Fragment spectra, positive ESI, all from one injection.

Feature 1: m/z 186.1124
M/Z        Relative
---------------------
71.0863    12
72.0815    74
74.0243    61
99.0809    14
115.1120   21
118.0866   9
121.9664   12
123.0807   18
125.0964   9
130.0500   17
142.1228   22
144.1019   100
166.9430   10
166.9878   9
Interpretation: Composition C9H16NO3+; not identified further. Estimated probability 0.98. Eluted at 1.8 min.
Peak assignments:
- 71.0863 C5H11+
- 72.0815 C4H10N+
- 74.0243 C2H4NO2+
- 99.0809 C6H11O+
- 115.1120 C7H15O+
- 118.0866 C5H12NO2+
- 123.0807 C8H11O+
- 125.0964 C8H13O+
- 130.0500 C5H8NO3+
- 142.1228 C8H16NO+
- 144.1019 C7H14NO2+

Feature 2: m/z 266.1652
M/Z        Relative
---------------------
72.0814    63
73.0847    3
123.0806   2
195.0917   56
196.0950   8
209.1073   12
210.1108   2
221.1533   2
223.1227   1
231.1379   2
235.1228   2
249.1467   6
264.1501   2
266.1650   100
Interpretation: Neutral formula C17H19N3 ([M+H]+); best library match Mirtazapine, SMILES CN1CCN2c3ncccc3Cc3ccccc3C2C1. Eluted at 2.5 min.
Peak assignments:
- 72.0814 C4H10N+
- 195.0917 C13H11N2+
- 209.1073 C14H13N2+
- 223.1227 C15H15N2+
- 235.1228 C16H15N2+
- 266.1650 C17H20N3+ (precursor)

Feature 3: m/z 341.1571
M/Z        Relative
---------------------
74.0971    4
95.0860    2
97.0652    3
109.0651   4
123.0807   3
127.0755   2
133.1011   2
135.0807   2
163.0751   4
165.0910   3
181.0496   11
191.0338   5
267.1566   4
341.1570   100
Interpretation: Ion C15H26NaO7+, likely [M+Na]+ of C15H26O7; structure open. This ion alone may not settle the call. Estimated probability 0.92. Eluted at 3.0 min.
Peak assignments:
- 95.0860 C7H11+
- 97.0652 C6H9O+
- 109.0651 C7H9O+
- 123.0807 C8H11O+
- 127.0755 C7H11O2+
- 133.1011 C10H13+
- 135.0807 C9H11O+
- 163.0751 C10H11O2+
- 165.0910 C10H13O2+
- 181.0496 C9H9O4+
- 267.1566 C13H24NaO4+
- 341.1570 C15H26NaO7+ (precursor)

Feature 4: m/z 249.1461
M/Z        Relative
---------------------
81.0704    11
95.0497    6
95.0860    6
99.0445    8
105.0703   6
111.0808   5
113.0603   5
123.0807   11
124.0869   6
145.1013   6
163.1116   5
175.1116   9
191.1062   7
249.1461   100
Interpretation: Ion C13H22NaO3+, likely [M+Na]+ of C13H22O3; structure open. This ion alone may not settle the call. Estimated probability 0.91. Eluted at 3.3 min.
Peak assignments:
- 81.0704 C6H9+
- 95.0497 C6H7O+
- 95.0860 C7H11+
- 99.0445 C5H7O2+
- 105.0703 C8H9+
- 111.0808 C7H11O+
- 113.0603 C6H9O2+
- 123.0807 C8H11O+
- 145.1013 C11H13+
- 163.1116 C11H15O+
- 175.1116 C12H15O+
- 249.1461 C13H22NaO3+ (precursor)

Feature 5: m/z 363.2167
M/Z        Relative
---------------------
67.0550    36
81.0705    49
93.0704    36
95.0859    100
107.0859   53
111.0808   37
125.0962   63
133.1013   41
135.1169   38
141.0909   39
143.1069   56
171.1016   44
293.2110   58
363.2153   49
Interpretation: Composition C21H31O5+; not identified further. Estimated probability 0.93. Eluted at 3.5 min.
Peak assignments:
- 67.0550 C5H7+
- 81.0705 C6H9+
- 93.0704 C7H9+
- 95.0859 C7H11+
- 107.0859 C8H11+
- 111.0808 C7H11O+
- 125.0962 C8H13O+
- 133.1013 C10H13+
- 135.1169 C10H15+
- 141.0909 C8H13O2+
- 143.1069 C8H15O2+
- 171.1016 C9H15O3+
- 293.2110 C18H29O3+
- 363.2153 C21H31O5+ (precursor)

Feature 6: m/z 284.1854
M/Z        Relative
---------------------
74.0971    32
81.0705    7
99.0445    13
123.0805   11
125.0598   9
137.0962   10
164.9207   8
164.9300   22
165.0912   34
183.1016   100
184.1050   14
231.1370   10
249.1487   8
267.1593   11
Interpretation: Composition C15H26NO4+; not identified further. Estimated probability 1.00. Eluted at 3.6 min.
Peak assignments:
- 81.0705 C6H9+
- 99.0445 C5H7O2+
- 123.0805 C8H11O+
- 125.0598 C7H9O2+
- 137.0962 C9H13O+
- 165.0912 C10H13O2+
- 183.1016 C10H15O3+
- 249.1487 C15H21O3+
- 267.1593 C15H23O4+

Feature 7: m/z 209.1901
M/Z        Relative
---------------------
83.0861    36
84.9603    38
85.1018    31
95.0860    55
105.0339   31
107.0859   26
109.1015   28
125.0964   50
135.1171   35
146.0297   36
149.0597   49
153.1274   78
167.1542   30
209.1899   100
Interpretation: Composition C14H25O+; not identified further. Estimated probability 1.00. Eluted at 4.7 min.
Peak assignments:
- 83.0861 C6H11+
- 85.1018 C6H13+
- 95.0860 C7H11+
- 107.0859 C8H11+
- 109.1015 C8H13+
- 125.0964 C8H13O+
- 135.1171 C10H15+
- 153.1274 C10H17O+
- 209.1899 C14H25O+ (precursor)

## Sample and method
Species: Homo sapiens
MS platform: Q Exactive
Study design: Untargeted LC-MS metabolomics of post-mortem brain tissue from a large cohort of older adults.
This injection: material: brain tissue
Title: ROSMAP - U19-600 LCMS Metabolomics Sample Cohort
Tags: brain
MassIVE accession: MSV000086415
